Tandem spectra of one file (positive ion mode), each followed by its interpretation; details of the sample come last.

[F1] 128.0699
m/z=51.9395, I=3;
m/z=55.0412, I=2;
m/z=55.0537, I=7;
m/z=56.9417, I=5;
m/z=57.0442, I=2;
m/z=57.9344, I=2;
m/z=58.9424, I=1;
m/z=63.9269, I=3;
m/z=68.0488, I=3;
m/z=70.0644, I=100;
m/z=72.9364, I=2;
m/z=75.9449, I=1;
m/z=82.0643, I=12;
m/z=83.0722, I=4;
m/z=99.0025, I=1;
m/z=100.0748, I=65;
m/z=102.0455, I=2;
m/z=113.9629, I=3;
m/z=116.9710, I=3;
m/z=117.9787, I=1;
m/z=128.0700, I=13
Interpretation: Ion formula C6H10NO2+; adduct and structure open. Retention 1053 s.
Peak formulas, by exact mass: 55.0537: C4H7+ (C2H3NO2 lost); 70.0644: C4H8N+ (C2H2O2 lost); 82.0643: C5H8N+ (CH2O2 lost); 100.0748: C5H10NO+ (CO lost); 128.0700: C6H10NO2+ (precursor)
Chance of each structure: 5,6,7,7a-tetrahydro-3H-pyrrolo[1,2-c][1,3]oxazol-1-one, O=C1OCN2CCCC12 as [M+H]+ 0.12; 1-(hydroxymethyl)pyrrolidine-2-carboxylic acid, O=C(O)C1CCCN1CO as [M+H-H2O]+ 0.08; other 0.80

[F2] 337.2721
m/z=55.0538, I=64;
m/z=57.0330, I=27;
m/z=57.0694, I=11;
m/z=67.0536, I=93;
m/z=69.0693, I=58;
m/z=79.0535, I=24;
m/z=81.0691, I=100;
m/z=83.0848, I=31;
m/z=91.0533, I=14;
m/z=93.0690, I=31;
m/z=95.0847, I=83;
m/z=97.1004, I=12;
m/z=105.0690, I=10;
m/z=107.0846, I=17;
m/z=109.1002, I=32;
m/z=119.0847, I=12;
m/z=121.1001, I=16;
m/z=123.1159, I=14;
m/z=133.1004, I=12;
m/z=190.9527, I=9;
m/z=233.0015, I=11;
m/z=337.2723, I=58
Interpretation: Ion formula C21H37O3+; adduct and structure open. May be an in-source fragment. Retention 1054 s.
Peak formulas, by exact mass: 55.0538: C4H7+; 57.0330: C3H5O+; 57.0694: C4H9+; 67.0536: C5H7+; 69.0693: C5H9+; 79.0535: C6H7+; 81.0691: C6H9+; 83.0848: C6H11+; 91.0533: C7H7+; 93.0690: C7H9+; 95.0847: C7H11+; 97.1004: C7H13+; 105.0690: C8H9+; 107.0846: C8H11+; 109.1002: C8H13+; 119.0847: C9H11+; 121.1001: C9H13+; 123.1159: C9H15+; 133.1004: C10H13+; 337.2723: C21H37O3+ (precursor)

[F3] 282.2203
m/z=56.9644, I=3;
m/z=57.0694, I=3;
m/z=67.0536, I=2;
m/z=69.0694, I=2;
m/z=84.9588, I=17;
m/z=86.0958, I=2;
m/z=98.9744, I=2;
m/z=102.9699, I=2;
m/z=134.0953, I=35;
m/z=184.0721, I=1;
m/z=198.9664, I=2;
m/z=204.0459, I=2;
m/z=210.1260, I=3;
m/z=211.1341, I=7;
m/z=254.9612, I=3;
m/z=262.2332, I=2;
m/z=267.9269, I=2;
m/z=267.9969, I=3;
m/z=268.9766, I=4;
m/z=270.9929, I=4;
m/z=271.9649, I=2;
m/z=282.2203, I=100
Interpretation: Ion formula C20H28N+; adduct and structure open. Retention 1058 s.
Peak formulas, by exact mass: 57.0694: C4H9+; 67.0536: C5H7+; 69.0694: C5H9+; 86.0958: C5H12N+ (C15H16 lost); 134.0953: C9H12N+ (C11H16 lost); 210.1260: C15H16N+ (C5H12 lost); 211.1341: C15H17N+•; 282.2203: C20H28N+ (precursor)
Chance of each structure for C20H27N [M+H]+: N-phenyl-4-(2,4,4-trimethylpentan-2-yl)aniline, CC(C)(C)CC(C)(C)c1ccc(Nc2ccccc2)cc1 0.11; DBDPA, CC(C)(C)c1ccc(Nc2ccc(C(C)(C)C)cc2)cc1 0.04; other 0.85

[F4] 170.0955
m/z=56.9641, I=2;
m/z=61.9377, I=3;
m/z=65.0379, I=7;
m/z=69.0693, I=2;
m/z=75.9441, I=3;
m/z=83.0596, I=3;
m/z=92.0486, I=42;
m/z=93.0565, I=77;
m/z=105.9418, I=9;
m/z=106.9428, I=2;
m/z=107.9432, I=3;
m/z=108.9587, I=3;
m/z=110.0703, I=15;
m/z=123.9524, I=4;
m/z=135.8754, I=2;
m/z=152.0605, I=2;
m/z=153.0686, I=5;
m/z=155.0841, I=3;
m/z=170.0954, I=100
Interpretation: Ion formula C12H12N+; adduct and structure open. Class: Benzene and substituted derivatives. Retention 1058 s.
Peak formulas, by exact mass: 65.0379: C5H5+ (C7H7N lost); 92.0486: C6H6N+ (C6H6 lost); 93.0565: C6H7N+•; 153.0686: C12H9+ (NH3 lost); 170.0954: C12H12N+ (precursor)

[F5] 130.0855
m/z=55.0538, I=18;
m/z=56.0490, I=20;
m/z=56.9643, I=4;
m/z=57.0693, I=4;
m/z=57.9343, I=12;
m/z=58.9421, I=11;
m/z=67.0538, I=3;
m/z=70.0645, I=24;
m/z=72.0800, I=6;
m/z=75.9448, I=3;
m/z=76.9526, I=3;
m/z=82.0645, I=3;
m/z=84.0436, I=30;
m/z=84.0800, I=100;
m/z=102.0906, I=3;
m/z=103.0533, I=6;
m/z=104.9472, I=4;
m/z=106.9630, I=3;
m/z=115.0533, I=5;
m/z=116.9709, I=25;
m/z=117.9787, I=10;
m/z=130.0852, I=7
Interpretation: Ion formula C6H12NO2+; adduct and structure open. Retention 1058 s.
Peak formulas, by exact mass: 55.0538: C4H7+ (C2H5NO2 lost); 56.0490: C3H6N+ (C3H6O2 lost); 70.0645: C4H8N+ (C2H4O2 lost); 72.0800: C4H10N+ (C2H2O2 lost); 84.0436: C4H6NO+ (C2H6O lost); 84.0800: C5H10N+ (CH2O2 lost); 130.0852: C6H12NO2+ (precursor)

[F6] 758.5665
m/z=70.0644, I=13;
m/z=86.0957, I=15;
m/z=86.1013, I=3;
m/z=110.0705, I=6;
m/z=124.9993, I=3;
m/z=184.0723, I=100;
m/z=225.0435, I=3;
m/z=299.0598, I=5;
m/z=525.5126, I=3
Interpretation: Level 3: PC 34:2 | C42H80NO8P | [M+H]+. Retention 1060 s.
Peak formulas, by exact mass: 70.0644: C4H8N+; 86.0957: C5H12N+; 184.0723: C5H15NO4P+

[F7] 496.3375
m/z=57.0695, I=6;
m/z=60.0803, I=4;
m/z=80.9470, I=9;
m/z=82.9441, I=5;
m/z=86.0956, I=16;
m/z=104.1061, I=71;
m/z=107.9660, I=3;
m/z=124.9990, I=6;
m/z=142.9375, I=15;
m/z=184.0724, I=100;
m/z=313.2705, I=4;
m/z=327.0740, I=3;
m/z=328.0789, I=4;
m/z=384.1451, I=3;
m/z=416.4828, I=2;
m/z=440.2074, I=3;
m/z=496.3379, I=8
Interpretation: [M+H]+ of LPC 16:0, C24H50NO7P (rule-based lipid annotation). Retention 1060 s.
Peak formulas, by exact mass: 57.0695: C4H9+; 60.0803: C3H10N+; 86.0956: C5H12N+; 104.1061: C5H14NO+; 124.9990: C2H6O4P+; 184.0724: C5H15NO4P+; 496.3379: C24H51NO7P+ (precursor)

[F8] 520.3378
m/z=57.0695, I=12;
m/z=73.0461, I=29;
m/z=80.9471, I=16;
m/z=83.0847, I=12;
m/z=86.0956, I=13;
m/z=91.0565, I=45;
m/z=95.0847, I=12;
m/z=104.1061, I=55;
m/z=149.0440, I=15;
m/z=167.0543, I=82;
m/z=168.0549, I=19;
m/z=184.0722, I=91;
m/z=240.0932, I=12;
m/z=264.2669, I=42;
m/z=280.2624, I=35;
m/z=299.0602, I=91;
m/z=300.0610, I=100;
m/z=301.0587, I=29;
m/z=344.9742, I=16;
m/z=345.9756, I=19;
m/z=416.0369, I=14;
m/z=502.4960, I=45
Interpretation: Level 3: LPC 18:2 | C26H50NO7P | [M+H]+. Retention 1061 s.
Peak formulas, by exact mass: 57.0695: C4H9+; 83.0847: C6H11+; 86.0956: C5H12N+; 95.0847: C7H11+; 104.1061: C5H14NO+; 184.0722: C5H15NO4P+; 264.2669: C18H34N+

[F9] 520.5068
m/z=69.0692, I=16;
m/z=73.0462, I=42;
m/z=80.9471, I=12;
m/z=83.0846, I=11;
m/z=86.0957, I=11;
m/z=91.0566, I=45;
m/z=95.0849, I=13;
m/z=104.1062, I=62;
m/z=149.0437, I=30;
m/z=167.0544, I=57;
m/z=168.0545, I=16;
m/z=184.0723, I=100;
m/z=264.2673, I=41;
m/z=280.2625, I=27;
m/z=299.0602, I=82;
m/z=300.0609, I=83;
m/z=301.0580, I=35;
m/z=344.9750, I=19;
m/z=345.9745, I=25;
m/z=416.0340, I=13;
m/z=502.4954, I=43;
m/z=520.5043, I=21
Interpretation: Head-group and chain ions give ceramide: Cer 18:1;O2/16:0, C34H67NO3, [M+H-H2O]+. Retention 1062 s.
Peak formulas, by exact mass: 69.0692: C5H9+; 83.0846: C6H11+; 95.0849: C7H11+; 264.2673: C18H34N+; 502.4954: C34H64NO+ (H2O lost); 520.5043: C34H66NO2+ (precursor)

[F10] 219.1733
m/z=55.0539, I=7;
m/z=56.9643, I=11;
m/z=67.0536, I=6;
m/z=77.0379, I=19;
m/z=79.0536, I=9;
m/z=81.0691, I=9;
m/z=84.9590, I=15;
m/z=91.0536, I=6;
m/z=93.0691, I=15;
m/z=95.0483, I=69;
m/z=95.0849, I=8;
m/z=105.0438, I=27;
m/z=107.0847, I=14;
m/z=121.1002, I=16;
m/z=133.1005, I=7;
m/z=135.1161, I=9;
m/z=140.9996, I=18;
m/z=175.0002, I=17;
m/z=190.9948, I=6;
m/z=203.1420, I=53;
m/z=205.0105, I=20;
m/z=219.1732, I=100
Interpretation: Ion formula C15H23O+; adduct and structure open. Retention 1063 s.
Peak formulas, by exact mass: 55.0539: C4H7+ (C11H16O lost); 67.0536: C5H7+ (C10H16O lost); 77.0379: C6H5+ (C9H18O lost); 79.0536: C6H7+ (C9H16O lost); 81.0691: C6H9+ (C9H14O lost); 91.0536: C7H7+ (C8H16O lost); 93.0691: C7H9+ (C8H14O lost); 95.0483: C6H7O+ (C9H16 lost); 95.0849: C7H11+ (C8H12O lost); 107.0847: C8H11+ (C7H12O lost); 121.1002: C9H13+ (C6H10O lost); 133.1005: C10H13+ (C5H10O lost); 135.1161: C10H15+ (C5H8O lost); 203.1420: C14H19O+ (CH4 lost); 219.1732: C15H23O+ (precursor)
Chance of each structure for C15H24O2 [M+H-H2O]+: 3,5-Di-tert-butyl-4-hydroxybenzyl alcohol, CC(C)(C)c1cc(CO)cc(C(C)(C)C)c1O 0.28; other 0.72

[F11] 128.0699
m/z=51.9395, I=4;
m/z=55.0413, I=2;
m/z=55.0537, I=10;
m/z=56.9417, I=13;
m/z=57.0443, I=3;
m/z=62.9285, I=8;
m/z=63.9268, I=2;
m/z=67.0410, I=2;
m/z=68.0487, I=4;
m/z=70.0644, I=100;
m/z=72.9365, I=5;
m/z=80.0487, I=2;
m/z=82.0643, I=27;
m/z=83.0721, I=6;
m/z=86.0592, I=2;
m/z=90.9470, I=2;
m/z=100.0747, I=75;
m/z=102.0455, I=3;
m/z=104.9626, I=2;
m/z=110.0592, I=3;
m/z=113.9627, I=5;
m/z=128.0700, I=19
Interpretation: Ion formula C6H10NO2+; adduct and structure open. Retention 1065 s.
Peak formulas, by exact mass: 55.0537: C4H7+ (C2H3NO2 lost); 68.0487: C4H6N+ (C2H4O2 lost); 70.0644: C4H8N+ (C2H2O2 lost); 82.0643: C5H8N+ (CH2O2 lost); 100.0747: C5H10NO+ (CO lost); 128.0700: C6H10NO2+ (precursor)
Chance of each structure: 5,6,7,7a-tetrahydro-3H-pyrrolo[1,2-c][1,3]oxazol-1-one, O=C1OCN2CCCC12 as [M+H]+ 0.12; 1-(hydroxymethyl)pyrrolidine-2-carboxylic acid, O=C(O)C1CCCN1CO as [M+H-H2O]+ 0.08; other 0.80

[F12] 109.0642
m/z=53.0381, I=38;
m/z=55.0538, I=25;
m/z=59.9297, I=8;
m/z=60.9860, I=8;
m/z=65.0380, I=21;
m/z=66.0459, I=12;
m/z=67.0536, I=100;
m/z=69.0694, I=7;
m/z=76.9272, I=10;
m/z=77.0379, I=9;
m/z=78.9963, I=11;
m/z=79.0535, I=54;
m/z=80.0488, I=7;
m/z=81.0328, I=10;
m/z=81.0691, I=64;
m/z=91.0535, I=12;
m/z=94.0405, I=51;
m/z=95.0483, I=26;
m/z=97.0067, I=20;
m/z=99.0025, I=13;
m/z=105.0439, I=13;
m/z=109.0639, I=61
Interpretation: C7H9O+; most likely C7H8O as [M+H]+. No structure assigned. Retention 1066 s.
Peak formulas, by exact mass: 53.0381: C4H5+ (C3H4O lost); 55.0538: C4H7+ (C3H2O lost); 65.0380: C5H5+ (C2H4O lost); 67.0536: C5H7+ (C2H2O lost); 77.0379: C6H5+ (CH4O lost); 79.0535: C6H7+ (CH2O lost); 81.0328: C5H5O+ (C2H4 lost); 81.0691: C6H9+ (CO lost); 91.0535: C7H7+ (H2O lost); 94.0405: C6H6O+•; 95.0483: C6H7O+ (CH2 lost); 109.0639: C7H9O+ (precursor)

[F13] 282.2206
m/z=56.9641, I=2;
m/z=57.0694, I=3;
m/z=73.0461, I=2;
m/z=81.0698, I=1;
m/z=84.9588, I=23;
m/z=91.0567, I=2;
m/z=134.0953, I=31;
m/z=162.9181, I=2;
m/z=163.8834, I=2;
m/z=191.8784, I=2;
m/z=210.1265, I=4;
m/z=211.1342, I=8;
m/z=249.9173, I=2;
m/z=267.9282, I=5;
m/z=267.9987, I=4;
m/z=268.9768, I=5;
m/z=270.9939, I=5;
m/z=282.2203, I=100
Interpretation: Ion formula C20H28N+; adduct and structure open. Class: Benzene and substituted derivatives. Retention 1070 s.
Peak formulas, by exact mass: 57.0694: C4H9+; 81.0698: C6H9+; 134.0953: C9H12N+ (C11H16 lost); 210.1265: C15H16N+ (C5H12 lost); 211.1342: C15H17N+•; 282.2203: C20H28N+ (precursor)
Chance of each structure for C20H27N [M+H]+: N-phenyl-4-(2,4,4-trimethylpentan-2-yl)aniline, CC(C)(C)CC(C)(C)c1ccc(Nc2ccccc2)cc1 0.11; DBDPA, CC(C)(C)c1ccc(Nc2ccc(C(C)(C)C)cc2)cc1 0.04; other 0.85

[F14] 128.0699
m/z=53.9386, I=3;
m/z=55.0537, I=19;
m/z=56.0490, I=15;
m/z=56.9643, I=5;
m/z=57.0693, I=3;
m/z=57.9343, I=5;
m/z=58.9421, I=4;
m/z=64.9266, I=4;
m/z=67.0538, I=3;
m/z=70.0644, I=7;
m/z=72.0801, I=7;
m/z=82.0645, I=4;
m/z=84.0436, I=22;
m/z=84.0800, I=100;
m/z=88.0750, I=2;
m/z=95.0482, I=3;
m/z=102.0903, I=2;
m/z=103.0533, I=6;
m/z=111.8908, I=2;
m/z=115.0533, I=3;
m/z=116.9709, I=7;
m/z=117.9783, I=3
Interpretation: Ion formula C6H10NO2+; adduct and structure open. Retention 1070 s.
Peak formulas, by exact mass: 55.0537: C4H7+ (C2H3NO2 lost); 56.0490: C3H6N+ (C3H4O2 lost); 70.0644: C4H8N+ (C2H2O2 lost); 72.0801: C4H10N+ (C2O2 lost); 84.0436: C4H6NO+ (C2H4O lost); 84.0800: C5H10N+ (CO2 lost)

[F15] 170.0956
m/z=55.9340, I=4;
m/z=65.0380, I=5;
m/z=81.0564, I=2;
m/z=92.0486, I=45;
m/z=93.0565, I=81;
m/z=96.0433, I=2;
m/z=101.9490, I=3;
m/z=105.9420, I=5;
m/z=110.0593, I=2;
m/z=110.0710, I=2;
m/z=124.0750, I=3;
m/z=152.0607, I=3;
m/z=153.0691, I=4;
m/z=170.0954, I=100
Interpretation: Ion formula C12H12N+; adduct and structure open. Class: Benzene and substituted derivatives. Retention 1070 s.
Peak formulas, by exact mass: 65.0380: C5H5+ (C7H7N lost); 92.0486: C6H6N+ (C6H6 lost); 93.0565: C6H7N+•; 153.0691: C12H9+ (NH3 lost); 170.0954: C12H12N+ (precursor)

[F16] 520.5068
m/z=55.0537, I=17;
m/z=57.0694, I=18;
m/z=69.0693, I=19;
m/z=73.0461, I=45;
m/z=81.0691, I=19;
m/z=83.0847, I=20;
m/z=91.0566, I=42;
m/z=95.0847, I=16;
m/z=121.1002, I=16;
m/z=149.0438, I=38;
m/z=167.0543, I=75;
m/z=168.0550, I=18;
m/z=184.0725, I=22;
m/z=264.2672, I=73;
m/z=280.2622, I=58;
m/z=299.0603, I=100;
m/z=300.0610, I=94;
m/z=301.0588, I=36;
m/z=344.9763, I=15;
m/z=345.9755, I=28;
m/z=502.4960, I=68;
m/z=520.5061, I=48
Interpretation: Head-group and chain ions give ceramide: Cer 18:1;O2/16:0, C34H67NO3, [M+H-H2O]+. Double-bond positions are not determined. Retention 1074 s.
Peak formulas, by exact mass: 55.0537: C4H7+; 57.0694: C4H9+; 69.0693: C5H9+; 81.0691: C6H9+; 83.0847: C6H11+; 95.0847: C7H11+; 121.1002: C9H13+; 264.2672: C18H34N+; 280.2622: C18H34NO+; 502.4960: C34H64NO+ (H2O lost); 520.5061: C34H66NO2+ (precursor)

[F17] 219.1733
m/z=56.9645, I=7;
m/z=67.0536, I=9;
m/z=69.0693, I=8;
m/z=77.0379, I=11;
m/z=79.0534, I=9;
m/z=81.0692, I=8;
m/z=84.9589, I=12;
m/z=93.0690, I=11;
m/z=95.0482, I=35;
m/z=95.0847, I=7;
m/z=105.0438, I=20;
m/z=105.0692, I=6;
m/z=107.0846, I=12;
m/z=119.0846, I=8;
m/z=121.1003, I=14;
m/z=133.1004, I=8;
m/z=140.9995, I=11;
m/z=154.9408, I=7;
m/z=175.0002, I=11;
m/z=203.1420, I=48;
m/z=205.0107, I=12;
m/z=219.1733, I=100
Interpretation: Ion formula C15H23O+; adduct and structure open. Retention 1075 s.
Peak formulas, by exact mass: 67.0536: C5H7+ (C10H16O lost); 69.0693: C5H9+ (C10H14O lost); 77.0379: C6H5+ (C9H18O lost); 79.0534: C6H7+ (C9H16O lost); 81.0692: C6H9+ (C9H14O lost); 93.0690: C7H9+ (C8H14O lost); 95.0482: C6H7O+ (C9H16 lost); 95.0847: C7H11+ (C8H12O lost); 105.0692: C8H9+ (C7H14O lost); 107.0846: C8H11+ (C7H12O lost); 119.0846: C9H11+ (C6H12O lost); 121.1003: C9H13+ (C6H10O lost); 133.1004: C10H13+ (C5H10O lost); 203.1420: C14H19O+ (CH4 lost); 219.1733: C15H23O+ (precursor)
Chance of each structure for C15H24O2 [M+H-H2O]+: 3,5-Di-tert-butyl-4-hydroxybenzyl alcohol, CC(C)(C)c1cc(CO)cc(C(C)(C)C)c1O 0.28; other 0.72

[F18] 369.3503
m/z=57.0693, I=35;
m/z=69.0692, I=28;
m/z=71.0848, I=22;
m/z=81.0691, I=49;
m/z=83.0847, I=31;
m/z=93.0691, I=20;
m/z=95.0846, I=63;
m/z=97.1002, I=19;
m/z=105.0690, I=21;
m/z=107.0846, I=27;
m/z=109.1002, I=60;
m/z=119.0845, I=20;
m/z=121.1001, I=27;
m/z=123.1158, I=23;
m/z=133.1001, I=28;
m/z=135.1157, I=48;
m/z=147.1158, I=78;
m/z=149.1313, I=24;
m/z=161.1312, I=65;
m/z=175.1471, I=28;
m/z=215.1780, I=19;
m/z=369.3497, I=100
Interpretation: Ion formula C27H45+; adduct and structure open. Class: Steroids and steroid derivatives. Retention 1075 s.
Peak formulas, by exact mass: 57.0693: C4H9+; 69.0692: C5H9+; 71.0848: C5H11+; 81.0691: C6H9+; 83.0847: C6H11+; 93.0691: C7H9+; 95.0846: C7H11+; 97.1002: C7H13+; 105.0690: C8H9+; 107.0846: C8H11+; 109.1002: C8H13+; 119.0845: C9H11+; 121.1001: C9H13+; 123.1158: C9H15+; 133.1001: C10H13+; 135.1157: C10H15+; 147.1158: C11H15+; 149.1313: C11H17+; 161.1312: C12H17+; 175.1471: C13H19+ (C14H26 lost); 215.1780: C16H23+ (C11H22 lost); 369.3497: C27H45+ (precursor)

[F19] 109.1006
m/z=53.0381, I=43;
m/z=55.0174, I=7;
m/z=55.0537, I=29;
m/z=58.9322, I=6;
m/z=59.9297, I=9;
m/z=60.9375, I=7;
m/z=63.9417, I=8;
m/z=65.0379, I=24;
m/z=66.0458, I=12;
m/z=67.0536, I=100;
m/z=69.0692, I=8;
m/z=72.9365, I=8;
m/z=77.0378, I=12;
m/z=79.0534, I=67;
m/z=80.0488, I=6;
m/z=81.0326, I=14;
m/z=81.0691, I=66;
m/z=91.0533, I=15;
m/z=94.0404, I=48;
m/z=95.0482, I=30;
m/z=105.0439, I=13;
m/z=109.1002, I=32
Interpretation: Ion formula C8H13+; adduct and structure open. Retention 1076 s.
Peak formulas, by exact mass: 53.0381: C4H5+ (C4H8 lost); 55.0537: C4H7+ (C4H6 lost); 65.0379: C5H5+ (C3H8 lost); 67.0536: C5H7+ (C3H6 lost); 69.0692: C5H9+ (C3H4 lost); 79.0534: C6H7+ (C2H6 lost); 81.0691: C6H9+ (C2H4 lost); 109.1002: C8H13+ (precursor)

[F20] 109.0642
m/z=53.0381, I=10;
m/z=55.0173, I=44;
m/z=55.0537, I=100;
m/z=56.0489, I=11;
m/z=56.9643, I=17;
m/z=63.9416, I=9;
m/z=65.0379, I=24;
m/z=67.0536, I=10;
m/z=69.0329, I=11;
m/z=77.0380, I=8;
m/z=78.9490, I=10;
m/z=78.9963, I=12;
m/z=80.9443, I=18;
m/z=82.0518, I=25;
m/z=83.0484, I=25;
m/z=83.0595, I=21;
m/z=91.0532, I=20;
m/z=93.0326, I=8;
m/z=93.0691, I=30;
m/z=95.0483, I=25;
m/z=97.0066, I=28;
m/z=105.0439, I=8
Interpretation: Ion formula C7H9O+; adduct and structure open. Retention 1077 s.
Peak formulas, by exact mass: 53.0381: C4H5+ (C3H4O lost); 55.0173: C3H3O+ (C4H6 lost); 55.0537: C4H7+ (C3H2O lost); 65.0379: C5H5+ (C2H4O lost); 67.0536: C5H7+ (C2H2O lost); 69.0329: C4H5O+ (C3H4 lost); 77.0380: C6H5+ (CH4O lost); 83.0484: C5H7O+ (C2H2 lost); 91.0532: C7H7+ (H2O lost); 93.0326: C6H5O+ (CH4 lost); 95.0483: C6H7O+ (CH2 lost)

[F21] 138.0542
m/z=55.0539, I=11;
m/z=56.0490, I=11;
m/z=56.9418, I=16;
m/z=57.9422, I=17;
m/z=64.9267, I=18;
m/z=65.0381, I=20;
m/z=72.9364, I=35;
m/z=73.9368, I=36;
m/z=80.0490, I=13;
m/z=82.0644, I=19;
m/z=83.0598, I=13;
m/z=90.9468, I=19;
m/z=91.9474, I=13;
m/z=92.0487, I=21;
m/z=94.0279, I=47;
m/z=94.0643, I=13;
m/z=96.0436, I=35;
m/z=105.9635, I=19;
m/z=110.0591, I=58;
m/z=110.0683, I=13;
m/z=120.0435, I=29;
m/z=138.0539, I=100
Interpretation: Ion formula C7H8NO2+; adduct and structure open. Retention 1078 s.
Peak formulas, by exact mass: 55.0539: C4H7+ (C3HNO2 lost); 56.0490: C3H6N+ (C4H2O2 lost); 65.0381: C5H5+ (C2H3NO2 lost); 80.0490: C5H6N+ (C2H2O2 lost); 82.0644: C5H8N+ (C2O2 lost); 92.0487: C6H6N+ (CH2O2 lost); 94.0279: C5H4NO+ (C2H4O lost); 94.0643: C6H8N+ (CO2 lost); 96.0436: C5H6NO+ (C2H2O lost); 110.0591: C6H8NO+ (CO lost); 120.0435: C7H6NO+ (H2O lost); 138.0539: C7H8NO2+ (precursor)

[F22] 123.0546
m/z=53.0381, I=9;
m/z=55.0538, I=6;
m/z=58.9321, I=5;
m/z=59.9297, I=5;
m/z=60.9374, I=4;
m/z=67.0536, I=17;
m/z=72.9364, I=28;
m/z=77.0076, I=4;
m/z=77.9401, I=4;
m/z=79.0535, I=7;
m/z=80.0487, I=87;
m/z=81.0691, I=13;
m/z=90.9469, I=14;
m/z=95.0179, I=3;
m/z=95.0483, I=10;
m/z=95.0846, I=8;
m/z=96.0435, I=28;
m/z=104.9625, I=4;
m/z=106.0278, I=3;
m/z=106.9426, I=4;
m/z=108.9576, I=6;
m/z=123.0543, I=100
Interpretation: Nicotinamide, NC(=O)c1cccnc1; C6H6N2O, [M+H]+. No standard was run. Class: Pyridines and derivatives. Retention 1080 s.
Peak formulas, by exact mass: 53.0381: C4H5+ (C2H2N2O lost); 55.0538: C4H7+ (C2N2O lost); 67.0536: C5H7+ (CN2O lost); 80.0487: C5H6N+ (HNCO lost); 96.0435: C5H6NO+ (HCN lost); 123.0543: C6H7N2O+ (precursor)
Chance of each structure for C6H6N2O [M+H]+: Nicotinamide, NC(=O)c1cccnc1 0.93; other 0.07

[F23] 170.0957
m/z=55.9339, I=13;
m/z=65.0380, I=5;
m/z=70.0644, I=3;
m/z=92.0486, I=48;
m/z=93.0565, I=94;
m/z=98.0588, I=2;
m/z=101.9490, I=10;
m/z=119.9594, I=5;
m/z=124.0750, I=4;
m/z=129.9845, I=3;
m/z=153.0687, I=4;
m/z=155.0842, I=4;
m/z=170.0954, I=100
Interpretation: Ion formula C12H12N+; adduct and structure open. Class: Benzene and substituted derivatives. Retention 1081 s.
Peak formulas, by exact mass: 65.0380: C5H5+ (C7H7N lost); 92.0486: C6H6N+ (C6H6 lost); 93.0565: C6H7N+•; 153.0687: C12H9+ (NH3 lost); 170.0954: C12H12N+ (precursor)

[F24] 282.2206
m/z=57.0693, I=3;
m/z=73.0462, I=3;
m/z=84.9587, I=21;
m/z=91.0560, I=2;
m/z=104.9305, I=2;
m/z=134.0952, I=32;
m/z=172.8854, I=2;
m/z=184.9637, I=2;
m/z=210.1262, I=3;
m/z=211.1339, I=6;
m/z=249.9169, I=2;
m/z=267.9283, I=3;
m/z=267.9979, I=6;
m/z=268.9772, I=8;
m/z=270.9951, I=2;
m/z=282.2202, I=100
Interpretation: Ion formula C20H28N+; adduct and structure open. Class: Benzene and substituted derivatives. Retention 1081 s.
Peak formulas, by exact mass: 57.0693: C4H9+; 134.0952: C9H12N+ (C11H16 lost); 210.1262: C15H16N+ (C5H12 lost); 211.1339: C15H17N+•; 282.2202: C20H28N+ (precursor)
Chance of each structure for C20H27N [M+H]+: N-phenyl-4-(2,4,4-trimethylpentan-2-yl)aniline, CC(C)(C)CC(C)(C)c1ccc(Nc2ccccc2)cc1 0.11; DBDPA, CC(C)(C)c1ccc(Nc2ccc(C(C)(C)C)cc2)cc1 0.04; other 0.85

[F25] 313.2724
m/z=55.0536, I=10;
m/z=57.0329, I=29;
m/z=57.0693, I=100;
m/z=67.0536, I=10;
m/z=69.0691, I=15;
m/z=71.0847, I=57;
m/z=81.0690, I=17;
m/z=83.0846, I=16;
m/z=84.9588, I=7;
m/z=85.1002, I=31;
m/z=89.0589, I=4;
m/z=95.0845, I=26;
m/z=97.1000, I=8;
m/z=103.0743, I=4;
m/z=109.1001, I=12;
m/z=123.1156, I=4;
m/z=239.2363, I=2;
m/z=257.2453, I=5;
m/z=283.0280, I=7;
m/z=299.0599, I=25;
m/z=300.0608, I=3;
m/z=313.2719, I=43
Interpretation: Lipid MG 16:0 (C19H38O4, [M+H-H2O]+); chains and positions are not fixed. Retention 1084 s.
Peak formulas, by exact mass: 55.0536: C4H7+; 57.0329: C3H5O+; 57.0693: C4H9+; 67.0536: C5H7+; 69.0691: C5H9+; 71.0847: C5H11+; 81.0690: C6H9+; 83.0846: C6H11+; 85.1002: C6H13+; 95.0845: C7H11+; 97.1000: C7H13+; 109.1001: C8H13+; 123.1156: C9H15+ (C10H22O3 lost); 257.2453: C16H33O2+ (C3H4O lost); 313.2719: C19H37O3+ (precursor)

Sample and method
Species: Homo sapiens
Mass spectrometer: Orbitrap Fusion Lumos
This injection: method: C18 HSS T3, positive mode; material: plasma (NIST SRM 1950); extract: cold ethanol protein precipitation
Dataset: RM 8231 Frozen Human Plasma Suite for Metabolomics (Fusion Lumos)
